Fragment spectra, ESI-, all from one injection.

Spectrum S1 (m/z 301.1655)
Strong (above 15% of base peak)	59.014 [C2H3O2-], 87.008 [C3H3O3-], 122.957, 295.302
Composition C15H25O6-; not identified further. Retention time: 29.3 min. Collision energy 30.

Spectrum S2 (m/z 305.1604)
Strong (above 15% of base peak)	59.014 [C2H3O2-], 113.061 [C6H9O2- (loss of C8H16O5)], 141.018, 255.777
Composition C14H25O7-; not identified further. Another ion of the same compound would help confirm this. Retention time: 29.3 min. Collision energy 30.

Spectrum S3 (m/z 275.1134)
Strong (above 15% of base peak)	59.014 [C2H3O2-], 69.901, 87.009 [C3H3O3- (loss of C9H16O4)], 137.832, 148.833
Composition C12H19O7-; not identified further. Retention time: 29.3 min. Collision energy 30.

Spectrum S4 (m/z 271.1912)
Strong (above 15% of base peak)	59.014 [C2H3O2-], 87.009 [C3H3O3- (loss of C12H24O)], 102.969
Composition C15H27O4-; not identified further. Retention time: 29.3 min. Collision energy 30.

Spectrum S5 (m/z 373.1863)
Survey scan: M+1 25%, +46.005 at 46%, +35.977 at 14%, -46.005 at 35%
Strong (above 15% of base peak)	59.014 [C2H3O2-], 87.009 [C3H3O3-]
Weak (below 15%)	57.035 [C3H5O-], 61.988, 73.029 [C3H5O2-], 85.030, 87.045 [C4H7O2-], 89.025, 95.050 [C6H7O-], 97.066 [C6H9O-], 99.045 [C5H7O2-], 112.985, 113.061 [C6H9O2-], 127.001, 127.040, 129.056 [C6H9O3-], 139.077, 141.017, 143.071 [C7H11O3-], 159.066, 185.082, 313.167
Composition C18H29O8-; not identified further. Retention time: 29.4 min. Collision energy 30.

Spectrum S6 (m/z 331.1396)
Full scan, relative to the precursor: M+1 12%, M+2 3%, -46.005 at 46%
Strong (above 15% of base peak)	59.014 [C2H3O2-]
Weak (below 15%)	54.055, 56.025, 71.014 [C3H3O2-], 72.928, 72.940, 87.009 [C3H3O3-], 271.119 [C13H19O6- (loss of C2H4O2)]
Composition C15H23O8-; not identified further. Retention time: 29.3 min. Collision energy 30.

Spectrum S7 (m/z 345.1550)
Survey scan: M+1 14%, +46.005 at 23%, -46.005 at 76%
Strong (above 15% of base peak)	57.035 [C3H5O-], 59.014 [C2H3O2-], 87.009 [C3H3O3-], 113.061 [C6H9O2-], 345.154 [C16H25O8- (precursor)]
Weak (below 15%)	73.029 [C3H5O2-], 87.045 [C4H7O2-], 95.050 [C6H7O-], 97.030, 97.066 [C6H9O-], 99.045 [C5H7O2-], 112.986, 125.061, 127.040 [C6H7O3-], 129.056, 139.077, 143.071 [C7H11O3-], 159.067 [C7H11O4- (loss of C9H14O4)], 169.087, 185.083, 267.124 [C14H19O5- (loss of C2H6O3)], 285.135 [C14H21O6- (loss of C2H4O2)]
Composition C16H25O8-; not identified further. Retention time: 29.3 min. Collision energy 30.

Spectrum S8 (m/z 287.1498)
Strong (above 15% of base peak)	59.014 [C2H3O2-], 121.120
Weak (below 15%)	124.924
Composition C14H23O6-; not identified further. Retention time: 29.3 min. Collision energy 30.

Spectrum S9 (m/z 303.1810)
Strong (above 15% of base peak)	59.014 [C2H3O2-], 87.009 [C3H3O3-], 215.120, 233.843
Composition C15H27O6-; not identified further. Retention time: 29.3 min. Collision energy 30.

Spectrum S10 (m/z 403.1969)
Strong (above 15% of base peak)	59.014 [C2H3O2-], 87.008 [C3H3O3-], 103.866, 113.061 [C6H9O2-], 178.118, 383.127
Composition C19H31O9-; not identified further. Retention time: 29.3 min. Collision energy 30.

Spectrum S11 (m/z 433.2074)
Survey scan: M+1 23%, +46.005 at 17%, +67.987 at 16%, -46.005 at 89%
Strong (above 15% of base peak)	59.014 [C2H3O2-], 103.050, 143.072 [C7H11O3-], 153.161
Composition C20H33O10-; not identified further. Retention time: 29.3 min. Collision energy 30.

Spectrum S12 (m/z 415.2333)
Strong (above 15% of base peak)	59.014 [C2H3O2-], 77.017, 169.111, 299.762
Composition C21H35O8-; not identified further. Retention time: 29.3 min. Collision energy 30.

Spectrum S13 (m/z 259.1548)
Strong (above 15% of base peak)	50.963, 59.014 [C2H3O2-], 73.030 [C3H5O2- (loss of C10H18O3)], 87.009 [C3H3O3- (loss of C10H20O2)], 99.045 [C5H7O2- (loss of C8H16O3)], 127.042, 143.072 [C7H11O3- (loss of C6H12O2)], 168.919, 259.155 [C13H23O5- (precursor)]
Composition C13H23O5-; not identified further. Retention time: 29.3 min. Collision energy 30.

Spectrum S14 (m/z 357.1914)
Strong (above 15% of base peak)	59.014 [C2H3O2-], 87.009 [C3H3O3-], 109.872, 274.834, 307.981
Composition C18H29O7-; not identified further. Retention time: 29.3 min. Collision energy 30.

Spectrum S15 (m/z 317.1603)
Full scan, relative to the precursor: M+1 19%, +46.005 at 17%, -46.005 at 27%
Strong (above 15% of base peak)	59.014 [C2H3O2-], 87.009 [C3H3O3-], 99.045 [C5H7O2-], 234.976, 235.974, 317.161 [C15H25O7- (precursor)]
Weak (below 15%)	57.035 [C3H5O-], 73.029 [C3H5O2-], 87.045 [C4H7O2-], 95.050 [C6H7O-], 97.066 [C6H9O-], 113.061 [C6H9O2-], 127.040, 141.017, 143.071 [C7H11O3- (loss of C8H14O4)], 145.050, 175.963, 190.986, 191.984, 257.104 [C12H17O6- (loss of C3H8O)], 257.140 [C13H21O5- (loss of C2H4O2)], 259.117
Ion formula probably C15H25O7-. Retention time: 29.3 min. Collision energy 30.

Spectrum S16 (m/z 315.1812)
Strong (above 15% of base peak)	59.014 [C2H3O2-], 87.009 [C3H3O3-], 315.184 [C16H27O6- (precursor)]
Composition C16H27O6-; not identified further. Retention time: 29.3 min. Collision energy 30.

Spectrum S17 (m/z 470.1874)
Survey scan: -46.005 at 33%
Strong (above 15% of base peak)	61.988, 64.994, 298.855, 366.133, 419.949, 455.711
No annotation. Retention time: 29.3 min. Collision energy 30.

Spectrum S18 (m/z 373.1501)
Strong (above 15% of base peak)	59.014 [C2H3O2-], 87.009 [C3H3O3-], 133.851, 339.301
Composition C17H25O9-; not identified further. Retention time: 29.3 min. Collision energy 30.

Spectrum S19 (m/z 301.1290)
Strong (above 15% of base peak)	59.014 [C2H3O2-], 69.890, 87.009 [C3H3O3-], 229.253
Composition C14H21O7-; not identified further. Retention time: 29.3 min. Collision energy 30.

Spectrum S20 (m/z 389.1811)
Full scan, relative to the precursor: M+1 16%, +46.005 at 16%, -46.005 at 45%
Strong (above 15% of base peak)	57.034 [C3H5O-], 59.014 [C2H3O2-], 67.982, 87.009 [C3H3O3-], 101.095
Weak (below 15%)	314.744
Composition C18H29O9-; not identified further. Retention time: 29.4 min. Collision energy 30.

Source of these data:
Mass spectrometer: Thermo Orbitrap ID-X Tribrid
Preparation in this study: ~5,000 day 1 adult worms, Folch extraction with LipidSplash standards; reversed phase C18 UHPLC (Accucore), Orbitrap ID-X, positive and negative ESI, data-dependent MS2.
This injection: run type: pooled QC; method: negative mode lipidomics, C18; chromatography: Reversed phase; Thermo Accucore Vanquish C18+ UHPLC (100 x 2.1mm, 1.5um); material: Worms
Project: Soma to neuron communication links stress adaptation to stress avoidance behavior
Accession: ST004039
